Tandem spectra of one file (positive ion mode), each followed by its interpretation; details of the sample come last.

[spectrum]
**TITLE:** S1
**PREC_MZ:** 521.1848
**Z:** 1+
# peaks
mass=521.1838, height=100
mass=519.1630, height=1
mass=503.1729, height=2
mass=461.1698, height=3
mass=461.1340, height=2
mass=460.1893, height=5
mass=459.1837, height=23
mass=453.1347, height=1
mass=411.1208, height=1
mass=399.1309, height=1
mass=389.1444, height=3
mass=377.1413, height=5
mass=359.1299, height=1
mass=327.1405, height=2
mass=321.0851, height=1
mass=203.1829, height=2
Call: Ion C20H34NaO14+, likely [M+Na]+ of C20H34O14; structure open. Class: Saccharolipids. This ion alone may not settle the call. Retention 3.2 min.
Annotated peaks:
377.1413 = C14H26NaO10+
389.1444 = C15H26NaO10+
399.1309 = C18H23O10+
459.1837 = C19H32NaO11+
461.1698 = C20H29O12+
503.1729 = C20H32NaO13+
521.1838 = C20H34NaO14+ (precursor)

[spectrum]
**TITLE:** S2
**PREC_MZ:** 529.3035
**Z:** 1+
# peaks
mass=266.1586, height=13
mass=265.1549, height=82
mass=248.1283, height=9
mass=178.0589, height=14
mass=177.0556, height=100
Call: Ion formula C28H41N4O6+; adduct and structure open. Class: Cinnamic acids and derivatives. Retention 2.0 min.
Annotated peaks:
177.0556 = C10H9O3+
248.1283 = C14H18NO3+
265.1549 = C14H21N2O3+

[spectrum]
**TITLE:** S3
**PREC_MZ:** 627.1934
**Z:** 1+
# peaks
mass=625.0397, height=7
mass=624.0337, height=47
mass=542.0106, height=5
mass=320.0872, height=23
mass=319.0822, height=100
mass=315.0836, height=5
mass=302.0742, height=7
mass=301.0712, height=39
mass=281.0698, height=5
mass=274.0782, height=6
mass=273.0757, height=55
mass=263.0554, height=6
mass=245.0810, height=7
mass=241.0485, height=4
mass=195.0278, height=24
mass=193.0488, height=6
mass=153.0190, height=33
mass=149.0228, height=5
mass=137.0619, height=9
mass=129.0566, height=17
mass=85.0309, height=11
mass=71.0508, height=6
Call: Ion C28H35O16+, likely [M+H]+ of C28H34O16; structure open. Class: Flavonoids. Retention 3.4 min.
Structure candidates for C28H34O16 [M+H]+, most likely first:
7% COc1ccc(C2Oc3cc(OC4OC(CO)C(O)C(O)C4OC4OC(C)C(O)C(O)C4O)cc(O)c3C(=O)C2O)cc1O
4% COc1cc(C2Oc3cc(O)cc(O)c3C(=O)C2OC2OC(COC3OC(C)C(O)C(O)C3O)C(O)C(O)C2O)ccc1O
89% something else
Annotated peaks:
153.0190 = C7H5O4+
245.0810 = C14H13O4+
263.0554 = C13H11O6+
273.0757 = C15H13O5+
301.0712 = C16H13O6+
319.0822 = C16H15O7+

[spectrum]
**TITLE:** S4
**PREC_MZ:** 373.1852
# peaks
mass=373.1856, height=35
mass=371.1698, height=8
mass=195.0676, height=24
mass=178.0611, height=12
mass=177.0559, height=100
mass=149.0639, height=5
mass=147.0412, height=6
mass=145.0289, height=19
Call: Unassigned. Retention 2.8 min.

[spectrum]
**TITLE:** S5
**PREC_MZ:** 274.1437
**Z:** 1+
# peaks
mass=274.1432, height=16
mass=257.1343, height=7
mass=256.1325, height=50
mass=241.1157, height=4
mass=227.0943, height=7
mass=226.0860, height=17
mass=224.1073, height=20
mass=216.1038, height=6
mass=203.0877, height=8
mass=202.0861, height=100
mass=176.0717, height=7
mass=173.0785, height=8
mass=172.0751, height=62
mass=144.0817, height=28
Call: Ion C16H20NO3+, likely [M+H]+ of C16H19NO3; structure open. Class: Quinolines and derivatives. Retention 3.3 min.
Structure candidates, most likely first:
14% COc1c(CC2OC2(C)C)c(=O)n(C)c2ccccc12 as [M+H]+
11% Edulinine, COc1c(CC(O)C(C)(C)O)c(=O)n(C)c2ccccc12 as [M+H-H2O]+
11% Orijanone, COc1c(CC(=O)C(C)C)c(=O)n(C)c2ccccc12 as [M+H]+
6% COc1c2c(nc3c(C)cccc13)OC(C(C)(C)O)C2 as [M+H]+ (in silico)
58% something else
Annotated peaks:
144.0817 = C10H10N+
176.0717 = C10H10NO2+
202.0861 = C12H12NO2+
216.1038 = C13H14NO2+
224.1073 = C15H14NO+
226.0860 = C14H12NO2+
274.1432 = C16H20NO3+ (precursor)

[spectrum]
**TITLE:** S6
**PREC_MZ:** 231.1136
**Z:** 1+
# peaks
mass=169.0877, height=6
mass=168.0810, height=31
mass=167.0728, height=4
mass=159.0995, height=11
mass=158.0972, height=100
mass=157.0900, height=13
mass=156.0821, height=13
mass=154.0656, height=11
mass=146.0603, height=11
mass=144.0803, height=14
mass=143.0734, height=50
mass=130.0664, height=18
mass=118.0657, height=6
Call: Neutral formula C13H14N2O2 ([M+H]+); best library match Tetrahydroharman-3-carboxylic acid, SMILES CC1NC(C(=O)O)Cc2c1[nH]c1ccccc21. Compound class: Harmala alkaloids. Retention 1.7 min.
Annotated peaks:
118.0657 = C8H8N+
130.0664 = C9H8N+ indolylmethyl (quinolinium)
143.0734 = C10H9N+•
146.0603 = C9H8NO+
154.0656 = C11H8N+
156.0821 = C11H10N+
157.0900 = C11H11N+•
158.0972 = C11H12N+
168.0810 = C12H10N+

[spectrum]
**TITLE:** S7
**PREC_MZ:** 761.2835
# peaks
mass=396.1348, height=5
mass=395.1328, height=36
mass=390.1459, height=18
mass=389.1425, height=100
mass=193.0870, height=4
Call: Not annotated. Retention 2.7 min.

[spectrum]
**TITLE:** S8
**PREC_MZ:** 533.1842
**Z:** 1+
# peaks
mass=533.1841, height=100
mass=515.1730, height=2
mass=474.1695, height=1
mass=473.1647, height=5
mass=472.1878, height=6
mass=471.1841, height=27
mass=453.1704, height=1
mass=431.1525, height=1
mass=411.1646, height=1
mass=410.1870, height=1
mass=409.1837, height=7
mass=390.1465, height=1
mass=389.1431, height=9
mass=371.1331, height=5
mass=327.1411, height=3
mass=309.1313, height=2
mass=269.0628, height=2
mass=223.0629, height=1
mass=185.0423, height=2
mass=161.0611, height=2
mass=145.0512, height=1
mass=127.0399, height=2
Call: Ion C21H34NaO14+, likely [M+Na]+ of C21H34O14; structure open. Retention 3.5 min.
Annotated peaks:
127.0399 = C6H7O3+
161.0611 = C10H9O2+
185.0423 = C6H10NaO5+
269.0628 = C10H14NaO7+
309.1313 = C14H22NaO6+
327.1411 = C14H24NaO7+
371.1331 = C15H24NaO9+
389.1431 = C15H26NaO10+
409.1837 = C19H30NaO8+
431.1525 = C17H28NaO11+
471.1841 = C20H32NaO11+
473.1647 = C19H30NaO12+
515.1730 = C21H32NaO13+
533.1841 = C21H34NaO14+ (precursor)

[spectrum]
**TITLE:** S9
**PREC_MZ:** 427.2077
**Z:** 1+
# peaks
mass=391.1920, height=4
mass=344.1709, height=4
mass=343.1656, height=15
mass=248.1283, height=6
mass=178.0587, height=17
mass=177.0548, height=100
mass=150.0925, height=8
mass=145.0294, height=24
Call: Ion C20H31N2O8+, likely [M+H]+ of C20H30N2O8; structure open. Class: Cinnamic acids and derivatives. Retention 1.9 min.
Structure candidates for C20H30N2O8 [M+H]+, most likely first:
21% COc1cc(C=CC(=O)NCCCCNCC(=O)C(O)C(O)C(O)CO)ccc1O (in silico)
79% something else
Annotated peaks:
145.0294 = C9H5O2+
150.0925 = C9H12NO+
177.0548 = C10H9O3+
248.1283 = C14H18NO3+
343.1656 = C19H23N2O4+

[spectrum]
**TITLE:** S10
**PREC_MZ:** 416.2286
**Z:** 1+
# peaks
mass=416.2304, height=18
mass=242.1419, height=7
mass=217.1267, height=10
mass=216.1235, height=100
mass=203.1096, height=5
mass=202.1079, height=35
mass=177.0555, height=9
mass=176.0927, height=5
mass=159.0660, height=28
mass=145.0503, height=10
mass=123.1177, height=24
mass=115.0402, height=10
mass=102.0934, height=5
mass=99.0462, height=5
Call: Ion C20H34NO8+, likely [M+H]+ of C20H33NO8; structure open. Retention 3.4 min.
Structure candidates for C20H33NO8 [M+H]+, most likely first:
17% COC(=O)CCC(=O)OCCN1C(C)(C)CC(OC(=O)CCC(=O)O)CC1(C)C (in silico)
83% something else
Annotated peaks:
115.0402 = C5H7O3+
123.1177 = C9H15+
145.0503 = C6H9O4+
159.0660 = C7H11O4+
176.0927 = C7H14NO4+
177.0555 = C10H9O3+
202.1079 = C9H16NO4+
216.1235 = C10H18NO4+
416.2304 = C20H34NO8+ (precursor)

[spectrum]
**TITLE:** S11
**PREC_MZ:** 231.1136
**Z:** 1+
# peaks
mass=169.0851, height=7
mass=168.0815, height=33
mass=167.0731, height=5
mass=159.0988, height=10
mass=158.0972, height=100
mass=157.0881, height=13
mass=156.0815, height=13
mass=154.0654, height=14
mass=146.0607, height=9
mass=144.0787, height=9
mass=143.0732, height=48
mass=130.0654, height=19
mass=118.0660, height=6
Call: Neutral formula C13H14N2O2 ([M+H]+); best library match Tetrahydroharman-3-carboxylic acid, SMILES CC1NC(C(=O)O)Cc2c1[nH]c1ccccc21. Class: Harmala alkaloids. Retention 2.7 min.
Annotated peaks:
118.0660 = C8H8N+
130.0654 = C9H8N+ indolylmethyl (quinolinium)
143.0732 = C10H9N+•
146.0607 = C9H8NO+
154.0654 = C11H8N+
156.0815 = C11H10N+
158.0972 = C11H12N+
168.0815 = C12H10N+

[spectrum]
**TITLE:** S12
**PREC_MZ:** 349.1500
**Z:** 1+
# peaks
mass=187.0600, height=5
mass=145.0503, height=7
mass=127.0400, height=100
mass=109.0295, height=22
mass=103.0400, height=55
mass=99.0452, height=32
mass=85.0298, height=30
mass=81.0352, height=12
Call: Ion formula C15H25O9+; adduct and structure open. Retention 2.7 min.
Structure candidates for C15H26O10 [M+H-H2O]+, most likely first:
30% CC(C)OC1OC(COC(=O)CC(C)(O)CC(=O)O)C(O)C(O)C1O
7% CC(C)OC1OC(CO)C(OC(=O)CC(C)(O)CC(=O)O)C(O)C1O
63% something else
Annotated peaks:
99.0452 = C5H7O2+
103.0400 = C4H7O3+
109.0295 = C6H5O2+
127.0400 = C6H7O3+
145.0503 = C6H9O4+
187.0600 = C8H11O5+

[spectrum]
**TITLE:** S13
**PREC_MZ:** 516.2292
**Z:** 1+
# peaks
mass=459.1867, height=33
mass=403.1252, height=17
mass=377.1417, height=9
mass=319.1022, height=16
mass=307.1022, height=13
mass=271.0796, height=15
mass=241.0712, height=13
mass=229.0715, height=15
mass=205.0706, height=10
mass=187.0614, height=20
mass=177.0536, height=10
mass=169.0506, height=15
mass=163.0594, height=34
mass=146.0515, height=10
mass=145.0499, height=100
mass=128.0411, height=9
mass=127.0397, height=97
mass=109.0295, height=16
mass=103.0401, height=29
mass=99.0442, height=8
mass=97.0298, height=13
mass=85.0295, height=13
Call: Ion C20H38NO14+, likely [M+NH4]+ of C20H34O14; structure open. Class: Saccharolipids. Retention 3.2 min.
Annotated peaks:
85.0295 = C4H5O2+
97.0298 = C5H5O2+
99.0442 = C5H7O2+
103.0401 = C4H7O3+
109.0295 = C6H5O2+
127.0397 = C6H7O3+
145.0499 = C6H9O4+
169.0506 = C8H9O4+
187.0614 = C8H11O5+
205.0706 = C8H13O6+
229.0715 = C10H13O6+
241.0712 = C11H13O6+
307.1022 = C12H19O9+
403.1252 = C17H23O11+

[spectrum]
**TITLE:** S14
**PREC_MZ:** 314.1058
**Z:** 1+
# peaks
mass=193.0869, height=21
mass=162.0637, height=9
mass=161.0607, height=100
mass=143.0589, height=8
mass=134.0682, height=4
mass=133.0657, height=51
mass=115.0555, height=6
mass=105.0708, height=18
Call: Ion formula C14H20NO5S+; adduct and structure open. Retention 3.1 min.
Annotated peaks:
105.0708 = C8H9+
115.0555 = C9H7+
133.0657 = C9H9O+
161.0607 = C10H9O2+
193.0869 = C11H13O3+

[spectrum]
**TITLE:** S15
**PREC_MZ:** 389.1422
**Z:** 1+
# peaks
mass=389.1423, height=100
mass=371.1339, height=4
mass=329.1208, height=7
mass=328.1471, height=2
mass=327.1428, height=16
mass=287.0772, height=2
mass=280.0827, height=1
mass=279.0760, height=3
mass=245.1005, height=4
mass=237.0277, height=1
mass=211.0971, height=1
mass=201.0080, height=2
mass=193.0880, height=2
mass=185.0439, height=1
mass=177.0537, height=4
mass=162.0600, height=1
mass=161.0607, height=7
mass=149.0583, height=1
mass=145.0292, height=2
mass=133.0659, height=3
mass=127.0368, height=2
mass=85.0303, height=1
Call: Ion C15H26NaO10+, likely [M+Na]+ of C15H26O10; structure open. Retention 2.7 min.
Structure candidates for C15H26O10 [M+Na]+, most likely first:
38% CC(C)OC1OC(COC(=O)CC(C)(O)CC(=O)O)C(O)C(O)C1O
10% CC(C)OC1OC(CO)C(OC(=O)CC(C)(O)CC(=O)O)C(O)C1O
52% something else
Annotated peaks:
127.0368 = C4H8NaO3+
133.0659 = C9H9O+
145.0292 = C9H5O2+
149.0583 = C7H10NaO2+
161.0607 = C10H9O2+
177.0537 = C8H10NaO3+
185.0439 = C6H10NaO5+
211.0971 = C11H15O4+
245.1005 = C9H18NaO6+
287.0772 = C12H15O8+
327.1428 = C14H24NaO7+
329.1208 = C13H22NaO8+
371.1339 = C15H24NaO9+
389.1423 = C15H26NaO10+ (precursor)

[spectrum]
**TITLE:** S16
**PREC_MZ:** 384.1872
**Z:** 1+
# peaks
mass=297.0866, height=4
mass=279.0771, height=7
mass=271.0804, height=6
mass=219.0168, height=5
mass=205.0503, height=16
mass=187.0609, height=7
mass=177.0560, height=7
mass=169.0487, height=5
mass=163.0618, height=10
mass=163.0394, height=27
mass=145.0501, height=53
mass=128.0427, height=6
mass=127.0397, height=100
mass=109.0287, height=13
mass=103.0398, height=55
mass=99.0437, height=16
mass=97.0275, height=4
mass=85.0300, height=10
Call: Ion C15H30NO10+, likely [M+NH4]+ of C15H26O10; structure open. Class: Saccharolipids. Retention 2.7 min.
Structure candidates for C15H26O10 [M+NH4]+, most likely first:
17% CC(C)OC1OC(COC(=O)CC(C)(O)CC(=O)O)C(O)C(O)C1O
7% CC(C)OC1OC(CO)C(OC(=O)CC(C)(O)CC(=O)O)C(O)C1O
76% something else
Annotated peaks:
99.0437 = C5H7O2+
103.0398 = C4H7O3+
109.0287 = C6H5O2+
127.0397 = C6H7O3+
145.0501 = C6H9O4+
163.0394 = C9H7O3+
163.0618 = C6H11O5+
177.0560 = C10H9O3+
187.0609 = C8H11O5+
205.0503 = C11H9O4+

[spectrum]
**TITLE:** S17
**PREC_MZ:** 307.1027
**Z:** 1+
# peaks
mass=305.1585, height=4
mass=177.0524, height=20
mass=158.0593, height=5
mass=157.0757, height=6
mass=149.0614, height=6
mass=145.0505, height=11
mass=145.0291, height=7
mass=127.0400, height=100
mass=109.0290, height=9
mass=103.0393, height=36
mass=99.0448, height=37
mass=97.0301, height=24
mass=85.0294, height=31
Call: Ion formula C12H19O9+; adduct and structure open. Retention 2.1 min.
Structure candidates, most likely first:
30% CC(O)(CC(=O)O)CC(=O)OCC1OC(O)C(O)C(O)C1O as [M+H-H2O]+
4% OCC1=CC(O)C(O)C(OC2C(CO)OC(O)C(O)C2O)O1 as [M+H-H2O]+
4% CC(=O)OCC1OC(OC2COC(=O)C2)C(O)C(O)C1O as [M+H]+ (in silico)
62% something else
Annotated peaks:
85.0294 = C4H5O2+
99.0448 = C5H7O2+
103.0393 = C4H7O3+
109.0290 = C6H5O2+
127.0400 = C6H7O3+
145.0291 = C9H5O2+
145.0505 = C6H9O4+

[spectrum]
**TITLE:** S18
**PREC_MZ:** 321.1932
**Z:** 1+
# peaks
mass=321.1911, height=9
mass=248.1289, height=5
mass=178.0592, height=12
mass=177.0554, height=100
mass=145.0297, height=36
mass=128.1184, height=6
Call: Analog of Feruloyl agmatine (COc1cc(C=CC(=O)NCCCCN=C(N)N)ccc1O); mass difference +14.0157, +CH2. That gives C16H24N4O3 ([M+H]+). Probably one more CH2 (methylated form or homolog); the site is not known. The link is tentative. Retention 3.3 min.
Annotated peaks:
128.1184 = C6H14N3+
145.0297 = C9H5O2+
177.0554 = C10H9O3+
248.1289 = C14H18NO3+
321.1911 = C16H25N4O3+ (precursor)

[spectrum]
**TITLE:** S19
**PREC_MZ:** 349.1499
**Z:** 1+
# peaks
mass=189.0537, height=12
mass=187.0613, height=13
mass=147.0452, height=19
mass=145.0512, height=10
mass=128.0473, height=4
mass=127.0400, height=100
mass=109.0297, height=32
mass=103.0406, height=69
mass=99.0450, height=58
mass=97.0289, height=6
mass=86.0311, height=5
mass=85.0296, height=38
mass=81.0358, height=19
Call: Ion formula C15H25O9+; adduct and structure open. Retention 3.2 min.
Structure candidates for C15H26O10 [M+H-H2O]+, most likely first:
30% CC(C)OC1OC(COC(=O)CC(C)(O)CC(=O)O)C(O)C(O)C1O
7% CC(C)OC1OC(CO)C(OC(=O)CC(C)(O)CC(=O)O)C(O)C1O
63% something else
Annotated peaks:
85.0296 = C4H5O2+
97.0289 = C5H5O2+
99.0450 = C5H7O2+
109.0297 = C6H5O2+
127.0400 = C6H7O3+
147.0452 = C9H7O2+
187.0613 = C8H11O5+

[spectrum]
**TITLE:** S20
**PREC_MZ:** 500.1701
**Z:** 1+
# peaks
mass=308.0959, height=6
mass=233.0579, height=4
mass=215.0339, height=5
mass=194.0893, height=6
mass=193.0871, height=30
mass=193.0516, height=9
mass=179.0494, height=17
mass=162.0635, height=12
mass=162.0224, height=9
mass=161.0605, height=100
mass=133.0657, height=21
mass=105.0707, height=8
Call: Ion C21H30N3O9S+, likely [M+H]+ of C21H29N3O9S; structure open. Class: Carboxylic acids and derivatives. Retention 3.6 min.
Structure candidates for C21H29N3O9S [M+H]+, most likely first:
43% S-sinapylglutathione, COc1cc(C=CCSCC(NC(=O)CCC(N)C(=O)O)C(=O)NCC(=O)O)cc(OC)c1O
6% sinapyl-glutathione, COc1cc(C=CCNC(CCC(=O)NC(CS)C(=O)NCC(=O)O)C(=O)O)cc(OC)c1O
51% something else
Annotated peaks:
105.0707 = C8H9+
133.0657 = C9H9O+
161.0605 = C10H9O2+
162.0224 = C5H8NO3S+
193.0871 = C11H13O3+
233.0579 = C11H9N2O4+
308.0959 = C15H18NO4S+

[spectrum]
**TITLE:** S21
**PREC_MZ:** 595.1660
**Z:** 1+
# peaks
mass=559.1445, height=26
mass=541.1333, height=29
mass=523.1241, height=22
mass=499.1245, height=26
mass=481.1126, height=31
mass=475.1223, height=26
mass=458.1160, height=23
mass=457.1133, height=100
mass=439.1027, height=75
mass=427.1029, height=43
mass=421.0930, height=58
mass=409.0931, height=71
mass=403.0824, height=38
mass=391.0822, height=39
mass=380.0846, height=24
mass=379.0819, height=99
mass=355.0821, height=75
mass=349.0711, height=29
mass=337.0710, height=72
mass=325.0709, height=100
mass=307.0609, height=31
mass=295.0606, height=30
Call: C27H30O15, seen as [M+H]+. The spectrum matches Vicenin 2, O=c1cc(-c2ccc(O)cc2)oc2c(C3OC(CO)C(O)C(O)C3O)c(O)c(C3OC(CO)C(O)C(O)C3O)c(O)c12 (MSI level 2). The isomer 5,7-dihydroxy-3-(4-hydroxyphenyl)-6,8-bis[3,4,5-trihydroxy-6-(hydroxymethyl)oxan-2-yl]chromen-4-one (O=c1c(-c2ccc(O)cc2)coc2c(C3OC(CO)C(O)C(O)C3O)c(O)c(C3OC(CO)C(O)C(O)C3O)c(O)c12) fits about as well. (Flavonoids). Retention 3.3 min.
Annotated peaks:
295.0606 = C17H11O5+
307.0609 = C18H11O5+
325.0709 = C18H13O6+
337.0710 = C19H13O6+
355.0821 = C19H15O7+
427.1029 = C22H19O9+
457.1133 = C23H21O10+
481.1126 = C25H21O10+
499.1245 = C25H23O11+
523.1241 = C27H23O11+
541.1333 = C27H25O12+
559.1445 = C27H27O13+

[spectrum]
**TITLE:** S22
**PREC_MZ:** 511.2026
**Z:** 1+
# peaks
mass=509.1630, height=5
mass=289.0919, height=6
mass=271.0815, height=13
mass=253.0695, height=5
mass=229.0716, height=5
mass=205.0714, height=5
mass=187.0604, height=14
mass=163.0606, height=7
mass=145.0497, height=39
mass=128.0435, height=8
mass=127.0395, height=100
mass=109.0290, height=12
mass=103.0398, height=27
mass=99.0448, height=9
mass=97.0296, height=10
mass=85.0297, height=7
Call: Ion C21H35O14+, likely [M+H]+ of C21H34O14; structure open. Class: Saccharolipids. Retention 3.5 min.
Annotated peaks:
85.0297 = C4H5O2+
97.0296 = C5H5O2+
99.0448 = C5H7O2+
103.0398 = C4H7O3+
109.0290 = C6H5O2+
127.0395 = C6H7O3+
145.0497 = C6H9O4+
163.0606 = C6H11O5+
187.0604 = C8H11O5+
205.0714 = C8H13O6+
229.0716 = C10H13O6+
271.0815 = C12H15O7+
289.0919 = C12H17O8+

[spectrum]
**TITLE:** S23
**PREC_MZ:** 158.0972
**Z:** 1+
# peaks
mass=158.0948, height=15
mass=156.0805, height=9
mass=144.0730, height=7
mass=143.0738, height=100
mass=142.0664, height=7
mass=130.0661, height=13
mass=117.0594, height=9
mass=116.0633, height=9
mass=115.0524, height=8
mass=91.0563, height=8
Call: Ion formula C11H12N+; adduct and structure open. Possibly formed in the source. Retention 1.8 min.
Annotated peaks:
130.0661 = C9H8N+
142.0664 = C10H8N+
143.0738 = C10H9N+•

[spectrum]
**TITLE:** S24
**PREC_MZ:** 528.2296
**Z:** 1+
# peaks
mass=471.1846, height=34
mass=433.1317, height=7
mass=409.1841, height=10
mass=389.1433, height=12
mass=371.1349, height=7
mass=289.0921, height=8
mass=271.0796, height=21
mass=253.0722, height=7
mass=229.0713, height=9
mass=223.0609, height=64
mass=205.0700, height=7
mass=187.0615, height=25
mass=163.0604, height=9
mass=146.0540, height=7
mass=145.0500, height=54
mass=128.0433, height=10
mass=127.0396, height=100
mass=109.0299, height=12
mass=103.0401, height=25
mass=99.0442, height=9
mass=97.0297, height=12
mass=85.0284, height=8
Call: Ion formula C21H38NO14+; adduct and structure open. Retention 3.5 min.
Annotated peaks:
85.0284 = C4H5O2+
97.0297 = C5H5O2+
99.0442 = C5H7O2+
103.0401 = C4H7O3+
127.0396 = C6H7O3+
145.0500 = C6H9O4+
163.0604 = C6H11O5+
187.0615 = C8H11O5+
223.0609 = C11H11O5+
229.0713 = C10H13O6+
253.0722 = C12H13O6+
289.0921 = C12H17O8+

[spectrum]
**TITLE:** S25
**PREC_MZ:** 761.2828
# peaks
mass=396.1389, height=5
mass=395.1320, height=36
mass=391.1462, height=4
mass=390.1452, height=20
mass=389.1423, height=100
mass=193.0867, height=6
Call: Unassigned. Retention 2.7 min.

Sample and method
Source given for the study: food metagenome
Instrument: maXis
Material: Fruit_juice_NFS
Method: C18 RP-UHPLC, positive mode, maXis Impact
Extract: ethanol
Title: GFOP - Food - Plate8 normalLQ
